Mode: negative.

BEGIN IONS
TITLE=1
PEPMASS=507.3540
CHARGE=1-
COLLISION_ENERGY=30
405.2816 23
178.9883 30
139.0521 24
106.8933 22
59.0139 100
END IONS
No annotation. RT = 24.3 min

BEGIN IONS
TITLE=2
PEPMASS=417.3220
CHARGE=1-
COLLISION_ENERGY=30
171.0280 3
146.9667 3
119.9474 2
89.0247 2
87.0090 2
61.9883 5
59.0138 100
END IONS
The ion is C23H45O6-. Estimated probability 0.96. RT = 24.6 min.
Annotated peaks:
  59.0138 C2H3O2-

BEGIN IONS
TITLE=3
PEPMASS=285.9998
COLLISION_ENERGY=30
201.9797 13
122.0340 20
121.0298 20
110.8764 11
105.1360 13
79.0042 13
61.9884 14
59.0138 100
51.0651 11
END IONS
No confident match or formula. RT = 24.3 min

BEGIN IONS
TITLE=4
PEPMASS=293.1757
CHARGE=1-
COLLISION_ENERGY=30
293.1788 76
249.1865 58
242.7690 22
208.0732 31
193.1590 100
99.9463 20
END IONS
No confident match or formula. RT = 24.2 min

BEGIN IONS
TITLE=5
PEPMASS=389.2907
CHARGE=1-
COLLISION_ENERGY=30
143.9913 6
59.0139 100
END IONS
The ion is C21H41O6-. Estimated probability 0.90. RT = 24.3 min.
Annotated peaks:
  59.0139 C2H3O2-

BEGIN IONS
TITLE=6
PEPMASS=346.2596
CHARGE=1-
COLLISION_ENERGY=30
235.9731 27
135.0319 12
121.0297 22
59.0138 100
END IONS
The ion is C18H36NO5-. Estimated probability 0.98. RT = 24.3 min.
Structure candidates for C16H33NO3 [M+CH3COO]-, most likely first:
  0.28 Lauryl diethanolamide, CCCCCCCCCCCC(=O)N(CCO)CCO
  0.04 N-[2-(2-hydroxyethoxy)ethyl]dodecanamide, CCCCCCCCCCCC(=O)NCCOCCO
  0.68 not listed
Annotated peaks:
  59.0138 C2H3O2-
  121.0297 C7H5O2-

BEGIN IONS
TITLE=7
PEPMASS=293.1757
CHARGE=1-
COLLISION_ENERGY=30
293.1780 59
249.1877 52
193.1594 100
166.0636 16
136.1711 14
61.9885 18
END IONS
Not annotated. RT = 24.3 min

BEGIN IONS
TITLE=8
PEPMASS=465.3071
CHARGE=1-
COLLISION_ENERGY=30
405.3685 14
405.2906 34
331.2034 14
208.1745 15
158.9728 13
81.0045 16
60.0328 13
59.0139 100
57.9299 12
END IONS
Unknown. RT = 24.1 min

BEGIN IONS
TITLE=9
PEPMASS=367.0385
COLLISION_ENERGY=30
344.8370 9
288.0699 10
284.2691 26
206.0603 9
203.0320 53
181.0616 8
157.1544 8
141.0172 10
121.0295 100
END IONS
No confident match or formula. RT = 24.2 min

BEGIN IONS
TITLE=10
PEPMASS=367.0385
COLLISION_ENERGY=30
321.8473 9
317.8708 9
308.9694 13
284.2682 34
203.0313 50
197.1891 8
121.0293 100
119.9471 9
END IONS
Not annotated. RT = 24.6 min

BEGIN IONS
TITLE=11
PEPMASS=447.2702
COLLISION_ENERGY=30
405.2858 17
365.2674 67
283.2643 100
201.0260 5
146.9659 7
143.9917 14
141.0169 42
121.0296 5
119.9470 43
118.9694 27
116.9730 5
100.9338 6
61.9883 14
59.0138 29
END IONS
Unknown. RT = 24.1 min

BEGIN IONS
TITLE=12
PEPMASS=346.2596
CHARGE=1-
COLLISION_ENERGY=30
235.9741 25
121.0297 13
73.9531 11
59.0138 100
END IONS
The ion is C18H36NO5-. Estimated probability 0.98. RT = 24.1 min.
Structure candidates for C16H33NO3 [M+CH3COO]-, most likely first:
  0.28 Lauryl diethanolamide, CCCCCCCCCCCC(=O)N(CCO)CCO
  0.04 N-[2-(2-hydroxyethoxy)ethyl]dodecanamide, CCCCCCCCCCCC(=O)NCCOCCO
  0.68 not listed
Annotated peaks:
  59.0138 C2H3O2-
  121.0297 C7H5O2-

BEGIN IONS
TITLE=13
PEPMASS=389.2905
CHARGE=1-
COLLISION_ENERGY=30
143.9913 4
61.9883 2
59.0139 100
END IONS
The ion is C21H41O6-. Estimated probability 0.98. RT = 24.1 min.
Annotated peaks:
  59.0139 C2H3O2-

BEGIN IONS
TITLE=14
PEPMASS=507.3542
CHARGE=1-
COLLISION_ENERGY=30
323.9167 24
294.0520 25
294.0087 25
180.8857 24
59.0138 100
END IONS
No confident match or formula. RT = 24.5 min

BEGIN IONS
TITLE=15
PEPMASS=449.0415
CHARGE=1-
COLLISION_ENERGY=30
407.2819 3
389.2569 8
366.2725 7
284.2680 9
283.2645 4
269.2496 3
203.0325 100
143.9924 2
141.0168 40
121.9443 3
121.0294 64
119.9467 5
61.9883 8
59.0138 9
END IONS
No annotation. RT = 24.5 min

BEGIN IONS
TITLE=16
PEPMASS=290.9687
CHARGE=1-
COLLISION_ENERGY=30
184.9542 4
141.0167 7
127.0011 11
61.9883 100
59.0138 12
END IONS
Unassigned. RT = 24.0 min

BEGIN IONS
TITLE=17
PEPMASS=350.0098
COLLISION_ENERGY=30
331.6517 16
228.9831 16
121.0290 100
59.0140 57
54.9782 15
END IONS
Unassigned. RT = 24.3 min

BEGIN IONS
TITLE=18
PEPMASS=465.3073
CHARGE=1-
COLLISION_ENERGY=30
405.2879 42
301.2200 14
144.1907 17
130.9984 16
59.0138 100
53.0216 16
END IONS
Unknown. RT = 24.2 min

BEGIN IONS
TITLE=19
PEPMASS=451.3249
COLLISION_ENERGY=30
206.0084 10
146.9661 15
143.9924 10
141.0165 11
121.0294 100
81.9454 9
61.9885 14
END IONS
No annotation. RT = 24.1 min

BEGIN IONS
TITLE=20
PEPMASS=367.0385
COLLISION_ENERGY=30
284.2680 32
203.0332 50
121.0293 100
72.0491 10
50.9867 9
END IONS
Not annotated. RT = 24.0 min

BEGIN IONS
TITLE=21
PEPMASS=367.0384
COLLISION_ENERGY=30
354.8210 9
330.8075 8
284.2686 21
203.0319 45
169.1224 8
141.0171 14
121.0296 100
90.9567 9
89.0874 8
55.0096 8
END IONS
Not annotated. RT = 24.3 min

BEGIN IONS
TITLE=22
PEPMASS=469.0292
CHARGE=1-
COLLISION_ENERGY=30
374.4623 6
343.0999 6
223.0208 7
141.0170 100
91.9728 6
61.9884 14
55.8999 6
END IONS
No annotation. RT = 24.6 min

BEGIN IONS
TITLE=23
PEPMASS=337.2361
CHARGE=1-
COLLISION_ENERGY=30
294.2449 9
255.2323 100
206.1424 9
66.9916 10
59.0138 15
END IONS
No annotation. RT = 24.3 min

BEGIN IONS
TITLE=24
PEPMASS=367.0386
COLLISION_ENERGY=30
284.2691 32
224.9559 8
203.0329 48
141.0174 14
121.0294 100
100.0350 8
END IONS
No annotation. RT = 24.5 min

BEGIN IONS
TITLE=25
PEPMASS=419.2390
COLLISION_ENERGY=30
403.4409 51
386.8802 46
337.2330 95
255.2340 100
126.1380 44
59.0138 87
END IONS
No annotation. RT = 24.5 min

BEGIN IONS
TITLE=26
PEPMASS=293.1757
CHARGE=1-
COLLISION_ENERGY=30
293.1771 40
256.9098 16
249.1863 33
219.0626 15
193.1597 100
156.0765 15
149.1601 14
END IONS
The ion is C17H25O4-. Estimated probability 0.93. RT = 24.6 min.
Annotated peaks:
  193.1597 C13H21O- loss of C4H4O3
  249.1863 C16H25O2- loss of CO2
  293.1771 precursor

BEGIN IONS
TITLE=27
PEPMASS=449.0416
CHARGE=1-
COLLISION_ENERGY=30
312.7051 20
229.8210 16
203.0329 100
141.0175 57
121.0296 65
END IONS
Unknown. RT = 24.3 min

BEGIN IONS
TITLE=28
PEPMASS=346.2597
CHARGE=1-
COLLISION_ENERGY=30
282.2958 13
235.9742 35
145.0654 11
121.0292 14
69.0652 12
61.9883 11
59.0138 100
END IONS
The ion is C18H36NO5-. Estimated probability 0.98. RT = 24.5 min.
Annotated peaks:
  59.0138 C2H3O2-
  121.0292 C7H5O2-
  145.0654 C10H9O-

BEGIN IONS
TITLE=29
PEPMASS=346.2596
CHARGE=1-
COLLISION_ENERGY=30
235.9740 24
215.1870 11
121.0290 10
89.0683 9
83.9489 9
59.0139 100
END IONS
The ion is C18H36NO5-. Estimated probability 0.98. RT = 24.0 min.
Structure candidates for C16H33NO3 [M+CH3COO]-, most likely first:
  0.28 Lauryl diethanolamide, CCCCCCCCCCCC(=O)N(CCO)CCO
  0.04 N-[2-(2-hydroxyethoxy)ethyl]dodecanamide, CCCCCCCCCCCC(=O)NCCOCCO
  0.68 not listed
Annotated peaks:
  59.0139 C2H3O2-
  121.0290 C7H5O2-

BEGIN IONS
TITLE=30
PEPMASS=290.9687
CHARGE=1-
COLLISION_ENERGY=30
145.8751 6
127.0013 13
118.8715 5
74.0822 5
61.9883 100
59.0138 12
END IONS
Unknown. RT = 24.4 min

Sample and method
Species: Caenorhabditis elegans
Mass spectrometer: Thermo Orbitrap ID-X Tribrid
Study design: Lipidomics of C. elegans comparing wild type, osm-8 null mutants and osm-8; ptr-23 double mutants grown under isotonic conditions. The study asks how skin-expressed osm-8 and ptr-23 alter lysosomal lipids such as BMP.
Sample metadata: medium: NGM plates with OP50, 51 mM NaCl; genotype: osm-8(dr170) ptr-23(dr180) double mutant; material: whole worms (day 1 adults); time: day 1 adult; method: negative mode lipidomics, C18
Title: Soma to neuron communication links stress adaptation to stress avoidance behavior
